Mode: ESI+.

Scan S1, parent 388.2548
++++ > 60 % | 89.0598 [C4H9O2+],133.0860 [C6H13O3+]
+++ 25–60 % | 371.2284 [C16H35O9+ (NH3 lost)]
++ 5–25 % | 177.1121 [C8H17O4+]
Best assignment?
C16H34O9, seen as [M+NH4]+; assigned to Octaethylene glycol, OCCOCCOCCOCCOCCOCCOCCOCCO. (p = 0.91). Retention time: 1.9 min.
Ranked candidates for C16H34O9 [M+NH4]+: Octaethylene glycol, OCCOCCOCCOCCOCCOCCOCCOCCO 91%; other 9%

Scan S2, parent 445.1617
++++ > 60 % | 445.1618 [C17H30N2NaO8S+ precursor]
++ 5–25 % | 301.1190,343.1305 [C13H24N2NaO5S+],383.1615 [C16H28N2NaO5S+ (CH2O3 lost)]
+ ≤ 5 % | 171.0564,213.0664,253.0985 [C10H18N2NaO2S+],269.0569 [C9H14N2NaO4S+],283.1085 [C11H20N2NaO3S+],309.0881 [C12H18N2NaO4S+],315.0986 [C11H20N2NaO5S+],365.1500 [C16H26N2NaO4S+ (CH4O4 lost)],385.1407 [C15H26N2NaO6S+ (C2H4O2 lost)],427.1512 [C17H28N2NaO7S+ (H2O lost)]
Which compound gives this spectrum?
C17H30N2NaO8S+; most likely C17H30N2O8S as [M+Na]+. No structure assigned. This ion alone may not settle the call. (p = 0.92). Retention time: 2.0 min.

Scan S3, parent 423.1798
++++ > 60 % | 149.0746 [C5H13N2OS+],293.1166 [C11H21N2O5S+]
+++ 25–60 % | 405.1695 [C17H29N2O7S+ (H2O lost)]
++ 5–25 % | 102.0371 [C4H8NS+],103.0390 [C4H7O3+],126.0555 [C6H8NO2+],127.0391 [C6H7O3+],131.0641 [C5H11N2S+],132.0477 [C5H10NOS+],180.0655 [C9H10NO3+],198.0761 [C9H12NO4+],261.1268 [C11H21N2O3S+]
+ ≤ 5 % | 120.0477 [C4H10NOS+]
Best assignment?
C17H31N2O8S+; most likely C17H30N2O8S as [M+H]+. No structure assigned. (p = 0.99). Retention time: 2.0 min.
Ranked candidates for C17H30N2O8S [M+H]+: CC(C)(CO)C(O)C(=O)NCCC(=O)NCCSC(=O)CC(O)CCC(=O)O 11%; CC(O)(CC(=O)O)CC(=O)SCCNC(=O)CCNC(=O)C(O)C(C)(C)CO (in silico) 5%; other 84%

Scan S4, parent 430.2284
++++ > 60 % | 85.0286 [C4H5O2+],97.0285 [C5H5O2+],119.1068 [C6H15O2+]
+++ 25–60 % | 115.0391 [C5H7O3+],127.0391 [C6H7O3+],133.0496 [C5H9O4+],145.0497 [C6H9O4+]
++ 5–25 % | 109.0285 [C6H5O2+],163.0600 [C6H11O5+],193.0494 [C10H9O4+],223.0606 [C11H11O5+],241.0714,251.1490 [C11H23O6+],259.0815
+ ≤ 5 % | 87.0443 [C4H7O2+],99.0442 [C5H7O2+],295.1017
Annotation?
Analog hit: 3-Hexenylvicianoside | CCC=CCCOC1OC(COC2OCC(O)C(O)C2O)C(O)C(O)C1O | [M+NH4]+ | delta +18.0106 | +H2O. Ion formula C17H36NO11+. The scaffold is a hypothesis. Retention time: 2.0 min.

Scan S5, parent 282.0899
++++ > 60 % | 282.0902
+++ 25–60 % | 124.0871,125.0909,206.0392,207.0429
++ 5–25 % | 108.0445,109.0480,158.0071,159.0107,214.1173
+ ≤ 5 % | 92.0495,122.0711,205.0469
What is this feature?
Unknown. Retention time: 2.0 min.

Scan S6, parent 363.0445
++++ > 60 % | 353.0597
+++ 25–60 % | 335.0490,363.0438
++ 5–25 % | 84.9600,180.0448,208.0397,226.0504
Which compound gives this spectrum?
Unknown. Retention time: 2.0 min.

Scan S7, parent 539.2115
++++ > 60 % | 151.0392 [C8H7O3+],179.0706 [C10H11O3+],359.1492 [C20H23O6+]
+++ 25–60 % | 137.0600 [C8H9O2+],147.0443 [C9H7O2+]
++ 5–25 % | 163.0757 [C10H11O2+],189.0918 [C12H13O2+],217.0858 [C13H13O3+],235.0968 [C13H15O4+],291.0999,341.1385 [C20H21O5+],377.1593 [C20H25O7+]
+ ≤ 5 % | 119.0488 [C8H7O+],175.0766
Annotation?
C26H35O12+; most likely C26H34O12 as [M+H]+. No structure assigned. Class: Lignan glycosides. (p = 0.99). Retention time: 2.0 min.

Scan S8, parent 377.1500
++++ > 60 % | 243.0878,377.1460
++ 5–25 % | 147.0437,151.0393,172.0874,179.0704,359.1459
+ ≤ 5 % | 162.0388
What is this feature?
Unassigned. Retention time: 2.0 min.

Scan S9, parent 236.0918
++++ > 60 % | 121.0285 [C7H5O2+]
++ 5–25 % | 116.0707 [C5H10NO2+],159.0655 [C7H11O4+ (C5H3N lost)]
Which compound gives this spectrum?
C12H14NO4+; most likely C12H13NO4 as [M+H]+. No structure assigned. (p = 0.98). Retention time: 2.1 min.

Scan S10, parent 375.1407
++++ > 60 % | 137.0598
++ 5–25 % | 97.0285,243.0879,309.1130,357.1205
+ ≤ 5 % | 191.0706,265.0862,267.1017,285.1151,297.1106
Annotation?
Unknown. Retention time: 2.1 min.

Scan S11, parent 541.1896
++++ > 60 % | 541.1894 [C23H34NaO13+ precursor]
+++ 25–60 % | 107.0492 [C7H7O+],301.0894 [C11H18NaO8+]
++ 5–25 % | 157.0475 [C5H10NaO4+],425.1426,435.1479
+ ≤ 5 % | 97.0285 [C5H5O2+],127.0390 [C6H7O3+],319.1006 [C11H20NaO9+],479.1889 [C22H32NaO10+ (CH2O3 lost)]
Best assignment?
C23H34NaO13+; most likely C23H34O13 as [M+Na]+. No structure assigned. (p = 0.99). Retention time: 2.1 min.

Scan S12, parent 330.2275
++++ > 60 % | 116.1071 [C6H14NO+]
+++ 25–60 % | 330.2278 [C17H32NO5+ precursor]
++ 5–25 % | 76.0760 [C3H10NO+],81.0701 [C6H9+],115.0393 [C5H7O3+],123.1168 [C9H15+]
+ ≤ 5 % | 84.0809 [C5H10N+]
Identity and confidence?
C17H32NO5+; most likely C17H31NO5 as [M+H]+. No structure assigned. Class: Fatty Acyls. (p = 0.97). Retention time: 2.1 min.
Ranked candidates for C17H31NO5 [M+H]+: COCCN1C(C)(C)CC(OC(=O)CCCC(=O)O)CC1(C)C (in silico) 9%; COCCN1C(C)(C)CC(OC(=O)CCC(=O)OC)CC1(C)C (in silico) 6%; other 85%

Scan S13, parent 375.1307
++++ > 60 % | 243.0878 [C12H11N4O2+],375.1303 [C17H19N4O6+ precursor]
+++ 25–60 % | 97.0285 [C5H5O2+],285.0979 [C14H13N4O3+ (C3H6O3 lost)],357.1199 [C17H17N4O5+ (H2O lost)]
++ 5–25 % | 85.0287 [C4H5O2+],115.0391 [C5H7O3+],172.0871 [C10H10N3+],216.0771 [C11H10N3O2+],339.1094 [C17H15N4O4+ (2 H2O lost)]
Identity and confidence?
C17H19N4O6+; most likely C17H18N4O6 as [M+H]+. No structure assigned. (p = 0.99). Retention time: 2.2 min.
Ranked candidates for C17H18N4O6 [M+H]+: Cc1cc2nc3c(=O)[nH]c(=O)nc-3n(CC(O)C(O)C(=O)CO)c2cc1C 30%; Cc1cc2nc3c(=O)[nH]c(=O)nc-3n(CC3OC(O)C(O)C3O)c2cc1C 12%; other 58%

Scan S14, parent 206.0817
++++ > 60 % | 120.0809 [C8H10N+ (C3H2O3 lost)]
++ 5–25 % | 118.0653 [C8H8N+ (C3H4O3 lost)],146.0601 [C9H8NO+ (C2H4O2 lost)],188.0707 [C11H10NO2+ (H2O lost)],206.0814 [C11H12NO3+ precursor]
+ ≤ 5 % | 103.0543 [C8H7+]
Which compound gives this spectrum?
Ion formula C11H12NO3+; adduct and structure open. May be an in-source fragment. (p = 1.00). Retention time: 2.2 min.

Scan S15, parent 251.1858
++++ > 60 % | 117.0910 [C6H13O2+]
++ 5–25 % | 175.1328 [C9H19O3+ (C3H8O2 lost)],233.1172,251.1850 [C12H27O5+ precursor]
+ ≤ 5 % | 99.0806 [C6H11O+],115.0754 [C6H11O2+]
What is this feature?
C12H27O5+; most likely C12H26O5 as [M+H]+. No structure assigned. (p = 0.96). Retention time: 2.4 min.
Ranked candidates for C12H26O5 [M+H]+: CC(O)COCC(C)OC(C)COCC(C)O 29%; Tetrapropylene glycol, CC(O)COC(C)COC(C)COC(C)CO 18%; CC(O)COC(C)COCC(C)OCC(C)O 17%; 1-[2-[2-(2-hydroxypropoxy)propoxy]propoxy]propan-2-ol, CC(O)COCC(C)OCC(C)OCC(C)O 9%; 3-[3-[3-(3-hydroxypropoxy)propoxy]propoxy]propan-1-ol, OCCCOCCCOCCCOCCCO 9%; other 18%

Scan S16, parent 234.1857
++++ > 60 % | 216.1750 [C15H22N+ (H2O lost)]
+++ 25–60 % | 234.1854 [C15H24NO+ precursor]
++ 5–25 % | 160.1121 [C11H14N+ (C4H10O lost)]
What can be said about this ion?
C15H24NO+; most likely C15H23NO as [M+H]+. No structure assigned. (p = 0.99). Retention time: 2.4 min.
Ranked candidates for C15H23NO [M+H]+: Cananodine, Cc1ccc2c(n1)CC(C(C)(C)O)CCC2C 10%; other 90%

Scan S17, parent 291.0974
++++ > 60 % | 130.0652 [C9H8N+],159.0918 [C10H11N2+],227.0817 [C13H11N2O2+ (CH2O2 + H2O lost)],245.0921 [C13H13N2O3+ (CH2O2 lost)]
+++ 25–60 % | 170.0600 [C11H8NO+],184.0760 [C12H10NO+],185.0710,188.0706 [C11H10NO2+]
++ 5–25 % | 132.0807 [C9H10N+],146.0600 [C9H8NO+],160.0761 [C10H10NO+],183.0926,187.0868 [C11H11N2O+],199.0870,200.0706,201.1023,255.0763 [C14H11N2O3+ (2 H2O lost)],273.0866 [C14H13N2O4+ (H2O lost)]
Which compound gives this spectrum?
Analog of 3-hydroxypropionyl tryptophan (O=C(CCO)NC(Cc1c[nH]c2ccccc12)C(=O)O); mass difference +13.9793, +O -H2. Ion C14H15N2O5+, neutral C14H14N2O5. Treat the relationship as a lead only. Retention time: 2.4 min.

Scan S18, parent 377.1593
++++ > 60 % | 151.0391 [C8H7O3+]
+++ 25–60 % | 137.0599 [C8H9O2+],147.0442 [C9H7O2+],179.0703 [C10H11O3+],359.1496 [C20H23O6+ (H2O lost)]
++ 5–25 % | 119.0492 [C8H7O+],175.0754 [C11H11O2+],189.0910 [C12H13O2+],235.0975 [C13H15O4+],341.1383 [C20H21O5+ (2 H2O lost)]
+ ≤ 5 % | 163.0756 [C10H11O2+]
What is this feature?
Ion formula C20H25O7+; adduct and structure open. (p = 0.99). Retention time: 2.5 min.

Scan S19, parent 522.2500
++++ > 60 % | 162.0220 [C5H8NO3S+]
+++ 25–60 % | 116.0165 [C4H6NOS+],144.0115 [C5H6NO2S+],161.1321 [C12H17+]
++ 5–25 % | 179.1430 [C12H19O+],197.1534 [C12H21O2+],255.1408 [C14H23O2S+],273.1512 [C14H25O3S+],376.1775,393.2044 [C17H33N2O6S+],447.2172 [C20H35N2O7S+ (C2H5NO2 lost)],522.2457 [C22H40N3O9S+ precursor]
+ ≤ 5 % | 81.0702 [C6H9+],119.0857 [C9H11+],133.1012 [C10H13+],358.1682 [C17H28NO5S+]
Which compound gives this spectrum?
C22H40N3O9S+; most likely C22H39N3O9S as [M+H]+. No structure assigned. (p = 0.99). Retention time: 2.8 min.
Ranked candidates for C22H39N3O9S [M+H]+: NC(CCC(=O)NC(CSC(CCCCCCCCCO)CC(=O)O)C(=O)NCC(=O)O)C(=O)O (in silico) 17%; other 83%

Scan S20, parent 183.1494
++++ > 60 % | 156.1385 [C9H18NO+ (HCN lost)]
++ 5–25 % | 85.0649 [C5H9O+ (C5H10N2 lost)],100.0757 [C5H10NO+ (C5H9N lost)],113.9638,183.1491 [C10H19N2O+ precursor]
Identity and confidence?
C10H19N2O+; most likely C10H18N2O as [M+H]+. No structure assigned. (p = 0.94). Retention time: 2.8 min.

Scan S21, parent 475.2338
++++ > 60 % | 285.1848 [C19H25O2+],313.1793 [C20H25O3+]
+++ 25–60 % | 267.1742 [C19H23O+],475.2326 [C26H35O8+ precursor]
++ 5–25 % | 211.1119 [C15H15O+],217.0859 [C13H13O3+],225.1280 [C16H17O+],239.1067 [C16H15O2+],243.1015 [C15H15O3+],257.1175 [C16H17O3+],295.1695 [C20H23O2+],313.1444 [C19H21O4+]
+ ≤ 5 % | 97.0289 [C5H5O2+],229.0853 [C14H13O3+],277.1592 [C20H21O+]
Identity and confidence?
Ion formula C26H35O8+; adduct and structure open. (p = 0.92). Retention time: 3.2 min.

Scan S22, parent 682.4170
++++ > 60 % | 385.2376 [C24H33O4+]
+++ 25–60 % | 83.0857 [C6H11+],325.2160 [C22H29O2+],343.2282 [C22H31O3+],367.2268 [C24H31O3+],403.2473 [C24H35O5+],467.3147
++ 5–25 % | 109.1013 [C8H13+],135.0802 [C9H11O+],145.1008 [C11H13+],147.1166 [C11H15+],151.1119 [C10H15O+],179.1065 [C11H15O2+],189.1274 [C13H17O+],307.2051 [C22H27O+],339.2326 [C23H31O2+],341.2114 [C22H29O3+],349.2188
Which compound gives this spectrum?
C36H60NO11+; most likely C36H56O11 as [M+NH4]+. No structure assigned. Class: Steroids and steroid derivatives. (p = 0.99). Retention time: 3.2 min.

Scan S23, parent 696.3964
++++ > 60 % | 481.2953,499.3057 [C30H43O6+]
+++ 25–60 % | 111.0805 [C7H11O+],113.0598 [C6H9O2+],139.0754 [C8H11O2+],463.2841
++ 5–25 % | 95.0492 [C6H7O+],97.0649 [C6H9O+],123.0804 [C8H11O+],137.0962 [C9H13O+],145.1012 [C11H13+],147.1168 [C11H15+],159.1170 [C12H15+],165.0911,189.1279 [C13H17O+],241.1587 [C17H21O+],369.2055 [C23H29O4+],387.2165 [C23H31O5+]
What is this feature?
Formula C36H54O12, ion [M+NH4]+. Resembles arvenin III (C1(C(C)(O)C(=O)C=CC(C)(C)O)C(O)CC2(C)C3CC=C4C(CC(OC5OC(CO)C(O)C(O)C5O)C(=O)C4(C)C)C3(C)C(=O)CC12C) but not peak for peak; possibly an isomer. Retention time: 3.2 min.

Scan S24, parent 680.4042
++++ > 60 % | 189.1278 [C13H17O+],483.3111 [C30H43O5+]
+++ 25–60 % | 81.0700 [C6H9+],147.1169 [C11H15+],325.2157 [C22H29O2+],367.2266 [C24H31O3+],385.2375 [C24H33O4+],465.3000
++ 5–25 % | 105.0698 [C8H9+],107.0858 [C8H11+],145.1014 [C11H13+],149.0962 [C10H13O+],159.1174 [C12H15+],161.1325 [C12H17+],341.2116 [C22H29O3+],343.2274 [C22H31O3+],423.2895 [C28H39O3+],441.3002 [C28H41O4+]
Identity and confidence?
C36H58NO11+; most likely C36H54O11 as [M+NH4]+. No structure assigned. Class: Steroids and steroid derivatives. (p = 0.92). Retention time: 3.2 min.

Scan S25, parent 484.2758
++++ > 60 % | 85.0286 [C4H5O2+],97.0286 [C5H5O2+],115.0391 [C5H7O3+]
+++ 25–60 % | 85.1014 [C6H13+],127.0393 [C6H7O3+],133.0495 [C5H9O4+],145.0494 [C6H9O4+],173.1532 [C10H21O2+],287.1846 [C15H27O5+]
++ 5–25 % | 99.0440 [C5H7O2+],127.1483 [C9H19+],163.0600 [C6H11O5+],182.9840,223.0602 [C11H11O5+],317.1944
+ ≤ 5 % | 87.0443 [C4H7O2+],447.3445,467.9149
What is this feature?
C21H42NO11+; most likely C21H38O11 as [M+NH4]+. No structure assigned. (p = 0.99). Retention time: 3.3 min.

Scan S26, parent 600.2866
++++ > 60 % | 85.0286 [C4H5O2+],105.0183 [C3H5O4+],127.0390 [C6H7O3+]
+++ 25–60 % | 97.0286 [C5H5O2+],109.0286 [C6H5O2+],145.0496 [C6H9O4+],231.0502 [C9H11O7+]
++ 5–25 % | 81.0337 [C5H5O+],87.0078 [C3H3O3+],99.0440 [C5H7O2+],159.0288 [C6H7O5+]
+ ≤ 5 % | 213.0381
What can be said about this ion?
C25H46NO15+; most likely C25H42O15 as [M+NH4]+. No structure assigned. (p = 0.99). Retention time: 3.3 min.

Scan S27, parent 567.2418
++++ > 60 % | 317.0844 [C11H18NaO9+],567.2415 [C26H40NaO12+ precursor]
+++ 25–60 % | 273.1463 [C15H22NaO3+]
Best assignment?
Ion formula C26H40NaO12+; adduct and structure open. (p = 0.99). Retention time: 3.3 min.

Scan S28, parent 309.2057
++++ > 60 % | 107.0856 [C8H11+],291.1952 [C18H27O3+ (H2O lost)]
+++ 25–60 % | 95.0856 [C7H11+],173.1324 [C13H17+],237.1486
++ 5–25 % | 79.0546 [C6H7+],81.0701 [C6H9+],93.0700 [C7H9+],105.0699 [C8H9+],119.0855 [C9H11+],131.0858 [C10H11+],133.1012 [C10H13+],145.1014 [C11H13+],147.1168 [C11H15+],159.1017,227.1795,245.1902 [C17H25O+ (CH2O2 + H2O lost)],263.2003 [C17H27O2+ (CH2O2 lost)]
Which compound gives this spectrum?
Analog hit: FA 18:2;O3 | [M+H-2H2O]+ | delta +15.9949 | +O. That gives C18H29O4+. Treat the relationship as a lead only. Retention time: 3.4 min.

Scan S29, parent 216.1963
++++ > 60 % | 163.1483 [C12H19+ (2 H2O + NH3 lost)]
+++ 25–60 % | 81.0701 [C6H9+],83.0857 [C6H11+],97.1013 [C7H13+],107.0855 [C8H11+],181.1588 [C12H21O+ (H2O + NH3 lost)]
++ 5–25 % | 93.0701 [C7H9+],95.0857 [C7H11+],97.0648 [C6H9O+],100.0758 [C5H10NO+],109.1013 [C8H13+],111.0805 [C7H11O+],114.0916 [C6H12NO+],121.1013 [C9H13+ (C3H13NO2 lost)],123.1168 [C9H15+ (C3H11NO2 lost)],125.0960,135.1170 [C10H15+ (C2H11NO2 lost)],198.1853 [C12H24NO+ (H2O lost)]
What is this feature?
Ion formula C12H26NO2+; adduct and structure open. (p = 1.00). Retention time: 3.4 min.

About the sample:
Source: Cucumis melo
Instrument: q-exactive
Time: 45 days plant
Material: root
Treatment: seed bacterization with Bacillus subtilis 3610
Dataset: Bacterized plants 2 - control and 3610
Tags: Bacillus, melon
MassIVE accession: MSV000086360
